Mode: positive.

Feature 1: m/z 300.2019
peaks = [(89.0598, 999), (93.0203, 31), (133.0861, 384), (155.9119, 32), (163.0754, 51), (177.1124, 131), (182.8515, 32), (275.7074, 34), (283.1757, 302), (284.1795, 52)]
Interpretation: C12H26O7, seen as [M+NH4]+; assigned to Hexaethylene glycol, OCCOCCOCCOCCOCCOCCO. tR 106 s.
Peaks: 89.0598: C4H9O2+; 133.0861: C6H13O3+; 163.0754: C10H11O2+; 283.1757: C12H27O7+
Chance of each structure for C12H26O7 [M+NH4]+: Hexaethylene glycol, OCCOCCOCCOCCOCCOCCO 0.91; other 0.09

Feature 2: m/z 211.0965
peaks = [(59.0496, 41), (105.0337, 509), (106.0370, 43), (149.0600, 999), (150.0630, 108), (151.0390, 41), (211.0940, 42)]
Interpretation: Likely formula C11H14O4 ([M+H]+, ion C11H15O4+). tR 111 s.
Peaks: 59.0496: C3H7O+; 105.0337: C7H5O+; 149.0600: C9H9O2+; 151.0390: C8H7O3+
Chance of each structure for C11H14O4 [M+H]+: 2-(2-Hydroxyethoxy)ethyl benzoate, O=C(OCCOCCO)c1ccccc1 0.57; other 0.43

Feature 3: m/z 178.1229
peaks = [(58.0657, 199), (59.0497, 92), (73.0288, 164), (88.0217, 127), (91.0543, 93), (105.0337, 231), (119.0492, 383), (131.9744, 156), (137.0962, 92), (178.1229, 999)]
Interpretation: Ion formula C11H16NO+; adduct and structure open. tR 139 s.
Peaks: 58.0657: C3H8N+; 59.0497: C3H7O+; 91.0543: C7H7+; 105.0337: C7H5O+; 119.0492: C8H7O+; 137.0962: C9H13O+; 178.1229: C11H16NO+ precursor
Chance of each structure for C11H16NO [M]+: trimethyl(phenacyl)azanium, C[N+](C)(C)CC(=O)c1ccccc1 0.33; other 0.67

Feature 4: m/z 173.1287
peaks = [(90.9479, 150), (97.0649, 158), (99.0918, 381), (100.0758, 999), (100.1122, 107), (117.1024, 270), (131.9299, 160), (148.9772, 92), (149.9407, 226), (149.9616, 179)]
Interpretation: Likely formula C8H16N2O2 ([M+H]+, ion C8H17N2O2+). tR 36 s.
Peaks: 97.0649: C6H9O+; 99.0918: C5H11N2+; 100.0758: C5H10NO+; 100.1122: C6H14N+; 117.1024: C5H13N2O+
Chance of each structure for C8H16N2O2 [M+H]+: N-[2-(propanoylamino)ethyl]propanamide, CCC(=O)NCCNC(=O)CC 0.13; other 0.87

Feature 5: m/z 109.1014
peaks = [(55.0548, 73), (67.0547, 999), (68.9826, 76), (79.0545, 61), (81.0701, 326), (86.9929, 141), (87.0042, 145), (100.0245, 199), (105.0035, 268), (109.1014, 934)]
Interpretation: Ion formula C8H13+; adduct and structure open. tR 142 s.
Peaks: 55.0548: C4H7+; 67.0547: C5H7+; 79.0545: C6H7+; 81.0701: C6H9+; 109.1014: C8H13+ precursor

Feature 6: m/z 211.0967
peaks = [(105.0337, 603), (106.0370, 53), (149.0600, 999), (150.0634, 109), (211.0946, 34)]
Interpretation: Likely formula C11H14O4 ([M+H]+, ion C11H15O4+). tR 58 s.
Peaks: 105.0337: C7H5O+; 149.0600: C9H9O2+; 211.0946: C11H15O4+ precursor
Chance of each structure for C11H14O4 [M+H]+: 2-(2-Hydroxyethoxy)ethyl benzoate, O=C(OCCOCCO)c1ccccc1 0.57; other 0.43

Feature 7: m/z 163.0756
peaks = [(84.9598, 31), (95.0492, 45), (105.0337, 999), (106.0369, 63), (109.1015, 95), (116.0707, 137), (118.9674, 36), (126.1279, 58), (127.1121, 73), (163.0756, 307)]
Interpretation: Ion formula C10H11O2+; adduct and structure open. May be an in-source fragment. tR 143 s.
Peaks: 95.0492: C6H7O+; 105.0337: C7H5O+; 163.0756: C10H11O2+ precursor

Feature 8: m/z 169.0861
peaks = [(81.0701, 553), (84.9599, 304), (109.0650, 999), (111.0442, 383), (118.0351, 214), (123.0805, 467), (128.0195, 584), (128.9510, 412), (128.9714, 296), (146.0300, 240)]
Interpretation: Likely formula C9H12O3 ([M+H]+, ion C9H13O3+). tR 42 s.
Peaks: 81.0701: C6H9+; 109.0650: C7H9O+; 111.0442: C6H7O2+; 123.0805: C8H11O+
Chance of each structure for C9H12O3 [M+H]+: 3-methyl-2-(3-oxobutyl)-2H-furan-5-one, CC(=O)CCC1OC(=O)C=C1C 0.12; 3,5-dimethyl-5-(2-oxopropyl)furan-2-one, CC(=O)CC1(C)C=C(C)C(=O)O1 0.05; CC(=O)CCC1=C(C)COC1=O (in silico) 0.05; other 0.78

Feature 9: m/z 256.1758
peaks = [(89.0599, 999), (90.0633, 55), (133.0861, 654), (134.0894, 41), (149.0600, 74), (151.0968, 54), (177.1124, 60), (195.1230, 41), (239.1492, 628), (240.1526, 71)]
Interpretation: C10H22O6, seen as [M+NH4]+; assigned to pentaethylene glycol, OCCOCCOCCOCCOCCO. tR 57 s.
Peaks: 89.0599: C4H9O2+; 133.0861: C6H13O3+; 151.0968: C6H15O4+; 177.1124: C8H17O4+; 195.1230: C8H19O5+; 239.1492: C10H23O6+
Chance of each structure for C10H22O6 [M+NH4]+: pentaethylene glycol, OCCOCCOCCOCCOCCO 0.91; other 0.09

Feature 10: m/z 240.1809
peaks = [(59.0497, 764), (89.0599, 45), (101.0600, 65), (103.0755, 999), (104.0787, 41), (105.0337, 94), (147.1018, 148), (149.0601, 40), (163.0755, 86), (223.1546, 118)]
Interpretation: C10H22O5, seen as [M+NH4]+; assigned to Tetraglyme, COCCOCCOCCOCCOC. Likely class: Organooxygen compounds. tR 135 s.
Peaks: 59.0497: C3H7O+; 89.0599: C4H9O2+; 101.0600: C5H9O2+; 103.0755: C5H11O2+; 147.1018: C7H15O3+; 223.1546: C10H23O5+
Chance of each structure for C10H22O5 [M+NH4]+: Tetraglyme, COCCOCCOCCOCCOC 0.95; other 0.05

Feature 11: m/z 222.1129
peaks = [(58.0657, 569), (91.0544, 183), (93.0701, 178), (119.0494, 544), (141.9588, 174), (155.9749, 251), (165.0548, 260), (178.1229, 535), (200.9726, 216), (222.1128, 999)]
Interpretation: Ion formula C12H16NO3+; adduct and structure open. tR 67 s.
Peaks: 58.0657: C3H8N+; 91.0544: C7H7+; 93.0701: C7H9+; 119.0494: C8H7O+; 165.0548: C9H9O3+; 178.1229: C11H16NO+; 222.1128: C12H16NO3+ precursor

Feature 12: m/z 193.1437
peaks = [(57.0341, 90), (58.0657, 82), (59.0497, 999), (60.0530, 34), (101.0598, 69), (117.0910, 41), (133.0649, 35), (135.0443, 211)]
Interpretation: Likely formula C9H20O4 ([M+H]+, ion C9H21O4+). Likely class: Organooxygen compounds. tR 119 s.
Peaks: 57.0341: C3H5O+; 59.0497: C3H7O+; 101.0598: C5H9O2+; 117.0910: C6H13O2+
Chance of each structure for C9H20O4 [M+H]+: 2-[2-(2-hydroxypropoxy)propoxy]propan-1-ol, CC(O)COC(C)COC(C)CO 0.34; 3-[3-(3-hydroxypropoxy)propoxy]propan-1-ol, OCCCOCCCOCCCO 0.28; 1-[2-(2-hydroxypropoxy)propoxy]propan-2-ol, CC(O)COCC(C)OCC(C)O 0.05; other 0.33

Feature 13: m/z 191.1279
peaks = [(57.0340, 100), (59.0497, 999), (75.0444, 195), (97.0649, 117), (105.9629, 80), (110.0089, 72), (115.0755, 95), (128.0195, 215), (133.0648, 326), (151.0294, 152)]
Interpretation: Ion formula C9H19O4+; adduct and structure open. tR 107 s.
Peaks: 57.0340: C3H5O+; 59.0497: C3H7O+; 75.0444: C3H7O2+; 97.0649: C6H9O+; 115.0755: C6H11O2+

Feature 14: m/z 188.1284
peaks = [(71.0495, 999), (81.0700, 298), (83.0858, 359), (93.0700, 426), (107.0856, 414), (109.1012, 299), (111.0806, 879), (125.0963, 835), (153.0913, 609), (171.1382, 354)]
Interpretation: Ion formula C9H18NO3+; adduct and structure open. tR 130 s.
Peaks: 71.0495: C4H7O+; 81.0700: C6H9+; 83.0858: C6H11+; 93.0700: C7H9+; 107.0856: C8H11+; 109.1012: C8H13+; 111.0806: C7H11O+; 125.0963: C8H13O+; 153.0913: C9H13O2+

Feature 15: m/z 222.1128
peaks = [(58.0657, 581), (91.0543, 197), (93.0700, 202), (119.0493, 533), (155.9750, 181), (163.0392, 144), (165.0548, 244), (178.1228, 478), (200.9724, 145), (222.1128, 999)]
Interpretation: Ion formula C12H16NO3+; adduct and structure open. tR 96 s.
Peaks: 58.0657: C3H8N+; 91.0543: C7H7+; 93.0700: C7H9+; 119.0493: C8H7O+; 163.0392: C9H7O3+; 165.0548: C9H9O3+; 178.1228: C11H16NO+; 222.1128: C12H16NO3+ precursor

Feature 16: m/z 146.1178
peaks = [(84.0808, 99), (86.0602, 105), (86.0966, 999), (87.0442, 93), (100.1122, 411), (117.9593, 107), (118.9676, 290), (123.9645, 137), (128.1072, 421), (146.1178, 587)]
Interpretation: Ion formula C7H16NO2+; adduct and structure open. tR 16 s.
Peaks: 84.0808: C5H10N+; 86.0602: C4H8NO+; 86.0966: C5H12N+; 87.0442: C4H7O2+; 100.1122: C6H14N+; 128.1072: C7H14NO+; 146.1178: C7H16NO2+ precursor

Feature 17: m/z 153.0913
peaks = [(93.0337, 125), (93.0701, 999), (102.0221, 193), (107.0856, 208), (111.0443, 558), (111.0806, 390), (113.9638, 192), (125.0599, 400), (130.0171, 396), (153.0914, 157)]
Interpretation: Ion formula C9H13O2+; adduct and structure open. tR 142 s.
Peaks: 93.0337: C6H5O+; 93.0701: C7H9+; 107.0856: C8H11+; 111.0443: C6H7O2+; 111.0806: C7H11O+; 125.0599: C7H9O2+; 153.0914: C9H13O2+ precursor

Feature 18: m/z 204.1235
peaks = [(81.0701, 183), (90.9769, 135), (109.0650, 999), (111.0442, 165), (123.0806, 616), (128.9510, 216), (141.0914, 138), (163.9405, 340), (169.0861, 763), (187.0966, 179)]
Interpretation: Likely formula C9H14O4 ([M+NH4]+, ion C9H18NO4+). tR 121 s.
Peaks: 81.0701: C6H9+; 109.0650: C7H9O+; 111.0442: C6H7O2+; 123.0806: C8H11O+; 141.0914: C8H13O2+; 169.0861: C9H13O3+; 187.0966: C9H15O4+

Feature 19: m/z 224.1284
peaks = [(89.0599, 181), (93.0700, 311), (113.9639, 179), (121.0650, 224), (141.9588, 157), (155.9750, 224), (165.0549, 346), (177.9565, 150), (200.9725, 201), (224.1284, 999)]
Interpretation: Ion formula C12H18NO3+; adduct and structure open. tR 28 s.
Peaks: 93.0700: C7H9+; 121.0650: C8H9O+; 165.0549: C9H9O3+; 224.1284: C12H18NO3+ precursor

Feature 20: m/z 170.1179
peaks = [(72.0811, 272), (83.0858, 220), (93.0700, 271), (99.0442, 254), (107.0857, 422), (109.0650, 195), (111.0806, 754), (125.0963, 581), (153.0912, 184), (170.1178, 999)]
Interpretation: Ion formula C9H16NO2+; adduct and structure open. tR 139 s.
Peaks: 72.0811: C4H10N+; 83.0858: C6H11+; 93.0700: C7H9+; 99.0442: C5H7O2+; 107.0857: C8H11+; 109.0650: C7H9O+; 111.0806: C7H11O+; 125.0963: C8H13O+; 153.0912: C9H13O2+; 170.1178: C9H16NO2+ precursor

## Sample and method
Acquired on: Q Exactive
Method: C18 positive mode DDA Q Exactive
Run type: blank
Title: Maternal Infant Mouse Antibiotics
Keywords: antibiotics, milk
